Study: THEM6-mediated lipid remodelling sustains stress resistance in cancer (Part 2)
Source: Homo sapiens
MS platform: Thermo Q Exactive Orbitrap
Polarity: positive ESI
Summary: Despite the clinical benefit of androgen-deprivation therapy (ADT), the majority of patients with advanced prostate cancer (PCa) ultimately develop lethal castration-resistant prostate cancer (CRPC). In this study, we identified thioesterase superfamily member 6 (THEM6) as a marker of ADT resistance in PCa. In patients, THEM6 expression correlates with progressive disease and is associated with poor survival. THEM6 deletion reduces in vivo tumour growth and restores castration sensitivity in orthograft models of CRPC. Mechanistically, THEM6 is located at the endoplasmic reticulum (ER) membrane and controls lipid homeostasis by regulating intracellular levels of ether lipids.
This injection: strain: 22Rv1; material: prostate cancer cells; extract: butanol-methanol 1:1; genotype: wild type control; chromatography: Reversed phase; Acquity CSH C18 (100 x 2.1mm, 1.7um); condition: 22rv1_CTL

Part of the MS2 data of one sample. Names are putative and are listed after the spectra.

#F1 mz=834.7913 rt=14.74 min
563.542 100 C37H71O3+
535.511 53 C35H67O3+
85.101 52 C6H13+
71.086 49 C5H11+
561.525 27 C37H69O3+
575.505 19
83.085 17 C6H11+
97.101 9 C7H13+
95.086 9 C7H11+
109.101 7 C8H13+
#F2 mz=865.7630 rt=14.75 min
592.539 100
865.762 93 C55H102NaO5+ precursor
566.523 64
578.522 61
591.535 56 C38H71O4+
564.507 44
565.519 44
577.521 28 C37H69O4+
552.504 25
580.531 25
#F3 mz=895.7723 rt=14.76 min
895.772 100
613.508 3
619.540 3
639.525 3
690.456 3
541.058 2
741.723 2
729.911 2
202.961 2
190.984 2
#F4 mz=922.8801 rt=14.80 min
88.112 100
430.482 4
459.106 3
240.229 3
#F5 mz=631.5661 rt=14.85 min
631.568 100 C41H75O4+ precursor
97.101 14 C7H13+
69.070 11 C5H9+
265.252 11 C18H33O+
95.086 11 C7H11+
83.086 10 C6H11+
135.116 10 C10H15+
354.811 10
571.194 9
81.070 9 C6H9+
#F6 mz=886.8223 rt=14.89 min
603.536 100 C39H71O4+
265.253 8 C18H33O+
604.537 6
95.085 5 C7H11+
81.069 4 C6H9+
71.071 4
128.007 4
#F7 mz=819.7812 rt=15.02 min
71.086 100 C5H11+
563.540 77 C37H71O3+
85.101 63 C6H13+
57.070 56 C4H9+
577.517 16 C37H69O4+
537.528 15
57.034 13 C3H5O+
97.101 12 C7H13+
803.194 12
806.442 12
#F8 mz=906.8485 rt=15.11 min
605.551 100 C39H73O4+
633.581 99 C41H77O4+
579.538 53
607.565 47 C39H75O4+
551.502 35 C35H67O4+
88.112 33
523.470 29 C33H63O4+
577.515 23
661.612 23 C43H81O4+
95.086 12 C7H11+
#F9 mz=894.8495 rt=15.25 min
593.549 100 C38H73O4+
621.579 64
607.562 22
88.112 19 C5H14N+
413.100 18
565.516 18
579.529 18
154.993 15
485.240 15
130.145 15
#F10 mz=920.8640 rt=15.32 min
74.096 100
647.596 49 C42H79O4+
649.615 34 C42H81O4+
906.411 28
619.563 27
804.740 25
593.552 24 C38H73O4+
551.501 21
178.011 19
#F11 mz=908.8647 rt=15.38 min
607.566 100 C39H75O4+
635.597 16 C41H79O4+
579.532 12
504.707 10
88.112 10 C5H14N+
358.714 10
583.993 9
168.028 8
208.822 7
207.946 7
#F12 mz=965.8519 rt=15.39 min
965.851 100 C61H114NaO6+ precursor
599.503 7
683.596 5
709.617 4
577.522 4
571.469 1 C35H64NaO4+
661.621 1
456.293 1
659.927 1
643.101 1
#F13 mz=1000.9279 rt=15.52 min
701.643 100 C46H85O4+
603.531 69
589.519 21 C38H69O4+
931.278 16
514.468 16
385.818 15
803.427 14
216.841 13
#F14 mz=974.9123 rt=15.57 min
675.626 100 C44H83O4+
703.659 63 C46H87O4+
577.515 28
701.643 22 C46H85O4+
563.497 21
689.642 21 C45H85O4+
827.040 19
501.557 18
83.086 18 C6H11+
424.105 18
#F15 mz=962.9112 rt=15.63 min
689.644 100 C45H85O4+
551.503 45 C35H67O4+
661.614 26 C43H81O4+
579.539 20
88.112 11
109.101 6 C8H13+
239.237 6 C16H31O+
95.086 5 C7H11+
83.085 5 C6H11+
85.101 4 C6H13+
#F16 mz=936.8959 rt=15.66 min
663.626 100 C43H83O4+
551.505 35 C35H67O4+
537.490 25 C34H65O4+
95.085 16 C7H11+
307.724 16
204.970 14
194.062 14
162.057 13
#F17 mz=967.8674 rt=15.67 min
967.867 100 C61H116NaO6+ precursor
711.624 7 C45H84NaO4+
689.645 3
685.612 3
599.504 2 C37H68NaO4+
485.477 2
573.485 2 C35H66NaO4+
432.432 2
317.216 1
171.956 1
#F18 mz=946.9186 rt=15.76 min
673.652 100 C45H85O3+
647.632 45 C43H83O3+
577.518 42 C37H69O4+
83.086 37 C6H11+
97.101 17 C7H13+
111.117 16 C8H15+
69.070 13 C5H9+
95.086 13 C7H11+
656.800 11
324.336 11
#F19 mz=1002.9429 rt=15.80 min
703.657 100 C46H87O4+
74.097 25
603.528 25
126.058 21
212.892 20
463.467 19
86.975 16
#F20 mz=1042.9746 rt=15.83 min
743.690 100 C49H91O4+
603.532 51 C39H71O4+
631.564 38 C41H75O4+
715.654 15
88.112 14
97.101 14 C7H13+
622.449 12
508.741 10
265.049 9
659.601 9
#F21 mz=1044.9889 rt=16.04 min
745.710 100 C49H93O4+
771.722 98 C51H95O4+
577.519 65 C37H69O4+
605.545 49
717.679 22 C47H89O4+
661.615 15 C43H81O4+
707.352 15
828.219 15
546.099 14
428.345 13 C32H44+•
#F22 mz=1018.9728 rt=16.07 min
745.705 100 C49H93O4+
551.498 71
88.112 34
717.675 33 C47H89O4+
691.658 29 C45H87O4+
605.546 23
579.535 21 C37H71O4+
907.903 19 C59H119O5+ (C6H9NO lost)
433.442 18 C30H57O+
945.817 18

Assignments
F1 (834.7913): C53H104NO5+; most likely C53H100O5 as [M+NH4]+. No structure assigned. (p = 0.94)
F2 (865.7630): Best ion formula, uncertain: C55H102NaO5+.
F3 (895.7723): No confident match or formula.
F4 (922.8801): The ion is C58H116NO6+. (p = 0.95)
F5 (631.5661): C41H75O4+; most likely C41H76O5 as [M+H-H2O]+. No structure assigned. (p = 1.00)
F6 (886.8223): C57H108NO5+; most likely C57H104O5 as [M+NH4]+. No structure assigned. Likely class: Glycerolipids.
F7 (819.7812): C53H103O5+; most likely C53H102O5 as [M+H]+. No structure assigned. Likely class: Glycerolipids.
F8 (906.8485): The ion is C57H112NO6+. Likely class: Glycerolipids. (p = 1.00)
F9 (894.8495): Formula only (level 4): ion C56H112NO6+; adduct uncertain.
F10 (920.8640): The ion is C58H114NO6+. (p = 0.99)
F11 (908.8647): triacylglycerol; TG 54:0; C57H110O6; [M+NH4]+.
F12 (965.8519): Best ion formula, uncertain: C61H114NaO6+.
F13 (1000.9279): Lipid: TG 61:3 (C64H118O6, [M+NH4]+).
F14 (974.9123): Lipid: TG 59:2 (C62H116O6, [M+NH4]+).
F15 (962.9112): The ion is C61H120NO6+. Likely class: Glycerolipids.
F16 (936.8959): [M+NH4]+ of TG 56:0, C59H114O6 (rule-based lipid annotation).
F17 (967.8674): Best ion formula, uncertain: C61H116NaO6+.
F18 (946.9186): Best ion formula, uncertain: C61H120NO5+.
F19 (1002.9429): The ion is C64H124NO6+.
F20 (1042.9746): C67H128NO6+; most likely C67H124O6 as [M+NH4]+. No structure assigned. (p = 0.94)
F21 (1044.9889): C67H130NO6+; most likely C67H126O6 as [M+NH4]+. No structure assigned.
F22 (1018.9728): The ion is C65H128NO6+. (p = 1.00)
